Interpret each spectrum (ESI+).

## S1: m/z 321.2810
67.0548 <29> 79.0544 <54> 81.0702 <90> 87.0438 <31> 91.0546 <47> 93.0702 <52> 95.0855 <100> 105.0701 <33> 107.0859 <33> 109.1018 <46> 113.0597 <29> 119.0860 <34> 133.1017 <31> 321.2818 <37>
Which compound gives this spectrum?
The ion is C21H37O2+. Estimated probability 1.00. Retention 439 s.
Peaks: 321.2818 = C21H37O2+ (precursor); 133.1017 = C10H13+; 119.0860 = C9H11+; 113.0597 = C6H9O2+; 109.1018 = C8H13+; 107.0859 = C8H11+; 105.0701 = C8H9+; 95.0855 = C7H11+; 93.0702 = C7H9+; 91.0546 = C7H7+; 87.0438 = C4H7O2+; 81.0702 = C6H9+; 79.0544 = C6H7+; 67.0548 = C5H7+

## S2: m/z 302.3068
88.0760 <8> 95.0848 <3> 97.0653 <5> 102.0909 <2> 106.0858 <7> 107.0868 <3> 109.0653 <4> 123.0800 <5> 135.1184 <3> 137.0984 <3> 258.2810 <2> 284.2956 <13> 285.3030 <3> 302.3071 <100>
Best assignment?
The ion is C18H40NO2+. Estimated probability 0.99. Retention 355 s.
Peaks: 302.3071 = C18H40NO2+ (precursor); 284.2956 = C18H38NO+; 258.2810 = C16H36NO+; 97.0653 = C6H9O+; 95.0848 = C7H11+

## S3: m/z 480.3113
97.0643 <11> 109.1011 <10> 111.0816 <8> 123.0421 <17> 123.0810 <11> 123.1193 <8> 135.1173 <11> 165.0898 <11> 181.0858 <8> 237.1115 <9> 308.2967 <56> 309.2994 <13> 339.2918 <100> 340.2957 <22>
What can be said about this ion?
lysophosphatidylethanolamine; LPE 18:1; C23H46NO7P; [M+H]+. The chain is known only by its carbons and double bonds. Retention 387 s.
Peaks: 339.2918 = C21H39O3+; 308.2967 = C20H38NO+; 237.1115 = C13H17O4+; 181.0858 = C10H13O3+; 165.0898 = C10H13O2+; 135.1173 = C10H15+; 111.0816 = C7H11O+; 109.1011 = C8H13+; 97.0643 = C6H9O+

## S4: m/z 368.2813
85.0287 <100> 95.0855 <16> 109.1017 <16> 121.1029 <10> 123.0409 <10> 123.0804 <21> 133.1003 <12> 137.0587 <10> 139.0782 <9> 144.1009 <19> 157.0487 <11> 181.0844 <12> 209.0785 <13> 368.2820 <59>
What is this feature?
CAR 14:2, C21H37NO4, [M+H]+; acylcarnitine by its class-specific fragments. Retention 337 s.
Peaks: 368.2820 = C21H38NO4+ (precursor); 157.0487 = C7H9O4+; 144.1009 = C7H14NO2+; 137.0587 = C8H9O2+; 133.1003 = C10H13+; 109.1017 = C8H13+; 95.0855 = C7H11+; 85.0287 = C4H5O2+

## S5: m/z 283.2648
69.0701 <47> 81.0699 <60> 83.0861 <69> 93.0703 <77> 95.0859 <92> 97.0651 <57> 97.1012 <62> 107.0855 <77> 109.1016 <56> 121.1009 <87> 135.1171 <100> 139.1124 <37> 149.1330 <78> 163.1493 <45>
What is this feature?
The ion is C18H35O2+. Likely class: Fatty Acyls. Estimated probability 1.00. Retention 417 s.
Peaks: 149.1330 = C11H17+; 139.1124 = C9H15O+; 135.1171 = C10H15+; 121.1009 = C9H13+; 109.1016 = C8H13+; 107.0855 = C8H11+; 97.1012 = C7H13+; 97.0651 = C6H9O+; 95.0859 = C7H11+; 93.0703 = C7H9+; 83.0861 = C6H11+; 81.0699 = C6H9+; 69.0701 = C5H9+

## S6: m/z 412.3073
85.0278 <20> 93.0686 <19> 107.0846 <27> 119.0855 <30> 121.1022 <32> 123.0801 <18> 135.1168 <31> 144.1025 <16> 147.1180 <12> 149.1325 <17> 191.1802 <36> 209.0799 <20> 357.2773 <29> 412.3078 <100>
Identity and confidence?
Lipid: CAR 16:2;O (C23H41NO5, [M+H]+). Retention 353 s.
Peaks: 412.3078 = C23H42NO5+ (precursor); 209.0799 = C11H13O4+; 191.1802 = C14H23+; 149.1325 = C11H17+; 147.1180 = C11H15+; 144.1025 = C7H14NO2+; 135.1168 = C10H15+; 121.1022 = C9H13+; 119.0855 = C9H11+; 107.0846 = C8H11+; 85.0278 = C4H5O2+

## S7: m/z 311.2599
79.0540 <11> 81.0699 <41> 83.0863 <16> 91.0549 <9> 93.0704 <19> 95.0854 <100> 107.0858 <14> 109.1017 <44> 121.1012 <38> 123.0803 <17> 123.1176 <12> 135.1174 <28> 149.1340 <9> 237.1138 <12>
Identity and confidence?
The ion is C19H35O3+. Likely class: Fatty Acyls. Estimated probability 1.00. Retention 419 s.
Peaks: 135.1174 = C10H15+; 123.1176 = C9H15+; 121.1012 = C9H13+; 109.1017 = C8H13+; 107.0858 = C8H11+; 95.0854 = C7H11+; 93.0704 = C7H9+; 91.0549 = C7H7+; 83.0863 = C6H11+; 81.0699 = C6H9+; 79.0540 = C6H7+

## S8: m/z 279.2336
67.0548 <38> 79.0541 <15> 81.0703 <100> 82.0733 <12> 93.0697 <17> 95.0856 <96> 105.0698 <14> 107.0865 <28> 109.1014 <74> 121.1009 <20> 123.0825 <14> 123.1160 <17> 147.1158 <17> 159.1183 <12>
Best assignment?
C18H30O2, seen as [M+H]+: FA 18:3. Class: fatty acid. Retention 447 s.
Peaks: 147.1158 = C11H15+; 123.1160 = C9H15+; 121.1009 = C9H13+; 109.1014 = C8H13+; 107.0865 = C8H11+; 105.0698 = C8H9+; 95.0856 = C7H11+; 93.0697 = C7H9+; 81.0703 = C6H9+; 79.0541 = C6H7+; 67.0548 = C5H7+

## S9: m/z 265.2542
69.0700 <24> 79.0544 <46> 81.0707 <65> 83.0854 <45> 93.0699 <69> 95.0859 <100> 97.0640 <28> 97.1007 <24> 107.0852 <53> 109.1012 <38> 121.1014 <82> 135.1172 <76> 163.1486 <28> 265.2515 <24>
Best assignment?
The ion is C18H33O+. Estimated probability 1.00. Retention 419 s.
Peaks: 265.2515 = C18H33O+ (precursor); 163.1486 = C12H19+; 135.1172 = C10H15+; 121.1014 = C9H13+; 109.1012 = C8H13+; 107.0852 = C8H11+; 97.1007 = C7H13+; 97.0640 = C6H9O+; 95.0859 = C7H11+; 93.0699 = C7H9+; 83.0854 = C6H11+; 81.0707 = C6H9+; 79.0544 = C6H7+; 69.0700 = C5H9+

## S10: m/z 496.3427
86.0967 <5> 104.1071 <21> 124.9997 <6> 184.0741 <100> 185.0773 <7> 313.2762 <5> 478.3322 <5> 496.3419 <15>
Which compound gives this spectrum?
LPC 16:0, C24H50NO7P, [M+H]+; lysophosphatidylcholine by its class-specific fragments. Retention 383 s.
Peaks: 496.3419 = C24H51NO7P+ (precursor); 478.3322 = C24H49NO6P+; 184.0741 = C5H15NO4P+; 124.9997 = C2H6O4P+; 104.1071 = C5H14NO+; 86.0967 = C5H12N+

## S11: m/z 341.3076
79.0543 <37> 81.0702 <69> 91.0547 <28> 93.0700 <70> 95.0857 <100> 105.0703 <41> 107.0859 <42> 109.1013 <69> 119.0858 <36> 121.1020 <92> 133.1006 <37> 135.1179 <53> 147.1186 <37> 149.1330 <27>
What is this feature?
Likely formula C21H40O3 ([M+H]+, ion C21H41O3+). Estimated probability 0.92. Retention 431 s.
Peaks: 149.1330 = C11H17+; 135.1179 = C10H15+; 133.1006 = C10H13+; 121.1020 = C9H13+; 119.0858 = C9H11+; 109.1013 = C8H13+; 107.0859 = C8H11+; 105.0703 = C8H9+; 95.0857 = C7H11+; 93.0700 = C7H9+; 91.0547 = C7H7+; 81.0702 = C6H9+; 79.0543 = C6H7+

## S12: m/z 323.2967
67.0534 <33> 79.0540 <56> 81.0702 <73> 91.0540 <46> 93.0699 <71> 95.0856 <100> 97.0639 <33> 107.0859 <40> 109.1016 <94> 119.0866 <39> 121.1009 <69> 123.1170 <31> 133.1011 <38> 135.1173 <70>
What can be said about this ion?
The ion is C21H39O2+. Estimated probability 1.00. Retention 431 s.
Peaks: 135.1173 = C10H15+; 133.1011 = C10H13+; 123.1170 = C9H15+; 121.1009 = C9H13+; 119.0866 = C9H11+; 109.1016 = C8H13+; 107.0859 = C8H11+; 97.0639 = C6H9O+; 95.0856 = C7H11+; 93.0699 = C7H9+; 91.0540 = C7H7+; 81.0702 = C6H9+; 79.0540 = C6H7+; 67.0534 = C5H7+

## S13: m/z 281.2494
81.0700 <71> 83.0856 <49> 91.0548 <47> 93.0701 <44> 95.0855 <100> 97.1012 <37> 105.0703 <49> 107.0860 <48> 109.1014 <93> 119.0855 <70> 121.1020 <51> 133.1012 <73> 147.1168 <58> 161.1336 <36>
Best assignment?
The ion is C18H33O2+. Likely class: Fatty Acyls. Estimated probability 1.00. Retention 397 s.
Peaks: 147.1168 = C11H15+; 133.1012 = C10H13+; 121.1020 = C9H13+; 119.0855 = C9H11+; 109.1014 = C8H13+; 107.0860 = C8H11+; 105.0703 = C8H9+; 97.1012 = C7H13+; 95.0855 = C7H11+; 93.0701 = C7H9+; 91.0548 = C7H7+; 83.0856 = C6H11+; 81.0700 = C6H9+

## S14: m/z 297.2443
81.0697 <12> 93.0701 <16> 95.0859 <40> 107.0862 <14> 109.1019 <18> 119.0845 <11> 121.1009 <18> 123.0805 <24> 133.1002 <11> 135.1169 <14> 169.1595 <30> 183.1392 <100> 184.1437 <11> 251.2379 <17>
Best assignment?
Best ion formula, uncertain: C18H33O3+. Estimated probability 0.80. Retention 412 s.
Peaks: 251.2379 = C17H31O+; 183.1392 = C11H19O2+; 169.1595 = C11H21O+; 135.1169 = C10H15+; 133.1002 = C10H13+; 121.1009 = C9H13+; 119.0845 = C9H11+; 109.1019 = C8H13+; 107.0862 = C8H11+; 95.0859 = C7H11+; 93.0701 = C7H9+; 81.0697 = C6H9+

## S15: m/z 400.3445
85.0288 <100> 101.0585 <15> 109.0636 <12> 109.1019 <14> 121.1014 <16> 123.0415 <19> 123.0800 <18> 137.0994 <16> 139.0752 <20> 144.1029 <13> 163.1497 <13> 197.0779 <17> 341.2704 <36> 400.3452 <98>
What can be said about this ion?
[M+H]+ of CAR 16:0, C23H45NO4 (rule-based lipid annotation). Retention 412 s.
Peaks: 400.3452 = C23H46NO4+ (precursor); 341.2704 = C20H37O4+; 144.1029 = C7H14NO2+; 139.0752 = C8H11O2+; 121.1014 = C9H13+; 109.1019 = C8H13+; 109.0636 = C7H9O+; 101.0585 = C5H9O2+; 85.0288 = C4H5O2+

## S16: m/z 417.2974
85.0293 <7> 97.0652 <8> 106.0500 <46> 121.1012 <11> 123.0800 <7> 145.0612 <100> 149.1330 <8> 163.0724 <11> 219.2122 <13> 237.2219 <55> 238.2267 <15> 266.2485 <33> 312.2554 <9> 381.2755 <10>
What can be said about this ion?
Likely formula C21H40N2O6 ([M+H]+, ion C21H41N2O6+). Likely class: Carboxylic acids and derivatives. Estimated probability 0.94. Retention 370 s.
Candidates for C21H40N2O6 [M+H]+, with the chance of each: CCCCCCCCCCCCCC(O)CC(=O)NCC(=O)NC(CO)C(=O)O (in silico) 0.18; CC(C)CCCCCCCCCCC(O)CC(=O)NCC(=O)NC(CO)C(=O)O (in silico) 0.04; none of these 0.78
Peaks: 381.2755 = C21H37N2O4+; 312.2554 = C18H34NO3+; 266.2485 = C17H32NO+; 237.2219 = C16H29O+; 219.2122 = C16H27+; 163.0724 = C5H11N2O4+; 149.1330 = C11H17+; 145.0612 = C5H9N2O3+; 121.1012 = C9H13+; 106.0500 = C3H8NO3+; 97.0652 = C6H9O+; 85.0293 = C4H5O2+

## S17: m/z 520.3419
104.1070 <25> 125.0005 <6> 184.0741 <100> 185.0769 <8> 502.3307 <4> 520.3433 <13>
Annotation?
Level 3: LPC 18:2 | C26H50NO7P | [M+H]+. Retention 373 s.
Peaks: 520.3433 = C26H51NO7P+ (precursor); 502.3307 = C26H49NO6P+; 184.0741 = C5H15NO4P+; 125.0005 = C2H6O4P+; 104.1070 = C5H14NO+

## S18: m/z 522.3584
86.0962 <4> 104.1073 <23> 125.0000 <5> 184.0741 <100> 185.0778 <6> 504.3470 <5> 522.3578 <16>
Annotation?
LPC 18:1, C26H52NO7P, [M+H]+; lysophosphatidylcholine by its class-specific fragments. Retention 392 s.
Peaks: 522.3578 = C26H53NO7P+ (precursor); 504.3470 = C26H51NO6P+; 184.0741 = C5H15NO4P+; 125.0000 = C2H6O4P+; 104.1073 = C5H14NO+; 86.0962 = C5H12N+

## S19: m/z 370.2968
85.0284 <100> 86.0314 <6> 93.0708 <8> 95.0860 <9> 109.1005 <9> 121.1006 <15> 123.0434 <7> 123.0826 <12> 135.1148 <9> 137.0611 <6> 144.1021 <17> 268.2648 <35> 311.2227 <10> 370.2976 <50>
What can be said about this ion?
Lipid: CAR 14:1 (C21H39NO4, [M+H]+). The chain is known only by its carbons and double bonds. Retention 351 s.
Peaks: 370.2976 = C21H40NO4+ (precursor); 311.2227 = C18H31O4+; 268.2648 = C17H34NO+; 144.1021 = C7H14NO2+; 137.0611 = C8H9O2+; 123.0434 = C7H7O2+; 121.1006 = C9H13+; 109.1005 = C8H13+; 95.0860 = C7H11+; 93.0708 = C7H9+; 85.0284 = C4H5O2+

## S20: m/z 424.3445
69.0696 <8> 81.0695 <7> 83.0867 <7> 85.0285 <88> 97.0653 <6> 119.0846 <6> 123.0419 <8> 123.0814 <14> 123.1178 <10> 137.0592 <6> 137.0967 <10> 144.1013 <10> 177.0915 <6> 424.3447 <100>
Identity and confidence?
The ion is C25H46NO4+. Likely class: Fatty Acyls. Estimated probability 0.98. Retention 396 s.
Peaks: 424.3447 = C25H46NO4+ (precursor); 177.0915 = C11H13O2+; 144.1013 = C7H14NO2+; 137.0967 = C9H13O+; 137.0592 = C8H9O2+; 123.1178 = C9H15+; 119.0846 = C9H11+; 97.0653 = C6H9O+; 85.0285 = C4H5O2+; 83.0867 = C6H11+; 81.0695 = C6H9+; 69.0696 = C5H9+

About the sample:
Sample origin: Homo sapiens
MS platform: maXis
Preparation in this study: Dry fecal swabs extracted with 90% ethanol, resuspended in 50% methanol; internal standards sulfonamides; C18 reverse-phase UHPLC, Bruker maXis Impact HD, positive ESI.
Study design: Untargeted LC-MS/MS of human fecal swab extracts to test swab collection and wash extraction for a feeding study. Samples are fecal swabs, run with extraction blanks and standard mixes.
Run details: material: feces (swab extract); method: C18 RP-UHPLC, positive ESI, Bruker maXis Impact HD; extract: 90% ethanol, resuspended in 50% methanol
Study: feeding study
Tags: human, fecal, swab wash test
